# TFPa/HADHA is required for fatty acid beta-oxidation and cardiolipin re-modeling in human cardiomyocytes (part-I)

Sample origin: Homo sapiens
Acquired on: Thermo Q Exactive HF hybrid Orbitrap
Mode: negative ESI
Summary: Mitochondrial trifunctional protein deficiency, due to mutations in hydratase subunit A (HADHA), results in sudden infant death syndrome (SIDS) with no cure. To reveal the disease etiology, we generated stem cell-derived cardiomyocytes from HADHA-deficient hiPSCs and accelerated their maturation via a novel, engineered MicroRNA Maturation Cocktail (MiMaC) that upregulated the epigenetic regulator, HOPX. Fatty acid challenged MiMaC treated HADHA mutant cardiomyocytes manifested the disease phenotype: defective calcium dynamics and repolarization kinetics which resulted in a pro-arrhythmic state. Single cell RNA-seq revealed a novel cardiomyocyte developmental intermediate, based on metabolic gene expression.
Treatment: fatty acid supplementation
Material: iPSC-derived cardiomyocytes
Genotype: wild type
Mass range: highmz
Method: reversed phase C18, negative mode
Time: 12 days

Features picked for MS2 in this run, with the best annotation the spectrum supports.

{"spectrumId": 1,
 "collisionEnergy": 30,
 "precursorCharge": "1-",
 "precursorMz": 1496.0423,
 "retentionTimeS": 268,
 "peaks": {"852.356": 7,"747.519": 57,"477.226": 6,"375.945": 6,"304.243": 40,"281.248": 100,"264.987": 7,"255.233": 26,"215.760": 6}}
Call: Ion formula C80H153O20P2-; adduct and structure open. Class: Glycerophospholipids. Another ion of the same compound would help confirm this. Confidence 0.91.
Peak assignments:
255.233 = C16H31O2-
281.248 = C18H33O2-
477.226 = C22H38O9P-

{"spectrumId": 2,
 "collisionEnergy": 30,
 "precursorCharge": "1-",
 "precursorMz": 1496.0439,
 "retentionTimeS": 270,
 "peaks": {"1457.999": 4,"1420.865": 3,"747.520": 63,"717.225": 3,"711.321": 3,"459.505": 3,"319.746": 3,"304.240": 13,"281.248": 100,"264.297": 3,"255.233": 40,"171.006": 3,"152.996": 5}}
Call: Ion formula C80H153O20P2-; adduct and structure open. Class: Glycerophospholipids. Another ion of the same compound would help confirm this. Confidence 0.97.
Peak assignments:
152.996 = C3H6O5P-
255.233 = C16H31O2-
281.248 = C18H33O2-
304.240 = C20H32O2-•

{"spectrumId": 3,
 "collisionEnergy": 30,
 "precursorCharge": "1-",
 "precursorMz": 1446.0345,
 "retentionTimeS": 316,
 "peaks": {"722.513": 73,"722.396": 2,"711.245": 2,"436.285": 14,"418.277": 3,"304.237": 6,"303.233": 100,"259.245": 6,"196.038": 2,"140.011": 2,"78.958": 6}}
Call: Ion formula C82H147N2O14P2-; adduct and structure open. Class: Glycerophospholipids. Another ion of the same compound would help confirm this. Confidence 0.94.
Peak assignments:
303.233 = C20H31O2-

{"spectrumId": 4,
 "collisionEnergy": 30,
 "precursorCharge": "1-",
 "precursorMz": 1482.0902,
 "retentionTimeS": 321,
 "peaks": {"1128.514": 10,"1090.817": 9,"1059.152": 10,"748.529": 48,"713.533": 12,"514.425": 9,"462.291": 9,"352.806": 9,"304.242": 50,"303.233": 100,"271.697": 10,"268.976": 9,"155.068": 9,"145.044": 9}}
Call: Not annotated.

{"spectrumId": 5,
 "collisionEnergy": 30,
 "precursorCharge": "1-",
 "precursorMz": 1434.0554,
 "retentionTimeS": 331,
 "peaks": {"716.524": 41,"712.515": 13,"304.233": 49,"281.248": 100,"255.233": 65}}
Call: Ion formula C78H151N2O16P2-; adduct and structure open. Class: Glycerophospholipids. Another ion of the same compound would help confirm this. Confidence 0.96.
Peak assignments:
255.233 = C16H31O2-
281.248 = C18H33O2-

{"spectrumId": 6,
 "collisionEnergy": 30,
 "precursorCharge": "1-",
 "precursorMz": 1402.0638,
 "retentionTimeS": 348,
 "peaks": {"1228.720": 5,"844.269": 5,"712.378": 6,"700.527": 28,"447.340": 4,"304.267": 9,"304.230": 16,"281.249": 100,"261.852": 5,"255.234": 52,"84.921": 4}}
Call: Ion formula C78H151N2O14P2-; adduct and structure open. Class: Glycerophospholipids. Another ion of the same compound would help confirm this. Confidence 0.96.
Peak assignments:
255.234 = C16H31O2-
281.249 = C18H33O2-

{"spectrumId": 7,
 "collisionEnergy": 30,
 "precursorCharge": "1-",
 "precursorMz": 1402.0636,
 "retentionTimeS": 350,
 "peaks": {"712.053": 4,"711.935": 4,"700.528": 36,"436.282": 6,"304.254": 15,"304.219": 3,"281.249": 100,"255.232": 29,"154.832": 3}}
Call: Ion formula C78H151N2O14P2-; adduct and structure open. Class: Glycerophospholipids. Another ion of the same compound would help confirm this. Confidence 0.96.
Peak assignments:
255.232 = C16H31O2-
281.249 = C18H33O2-
436.282 = C21H43NO6P-

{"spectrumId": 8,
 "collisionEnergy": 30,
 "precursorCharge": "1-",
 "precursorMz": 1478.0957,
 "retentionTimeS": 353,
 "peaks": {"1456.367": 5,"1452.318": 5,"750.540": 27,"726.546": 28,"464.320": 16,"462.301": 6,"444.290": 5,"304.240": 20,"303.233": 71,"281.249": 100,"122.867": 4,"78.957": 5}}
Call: Ion formula C84H155N2O14P2-; adduct and structure open. Class: Glycerophospholipids. Another ion of the same compound would help confirm this. Confidence 0.93.
Peak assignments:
281.249 = C18H33O2-
303.233 = C20H31O2-
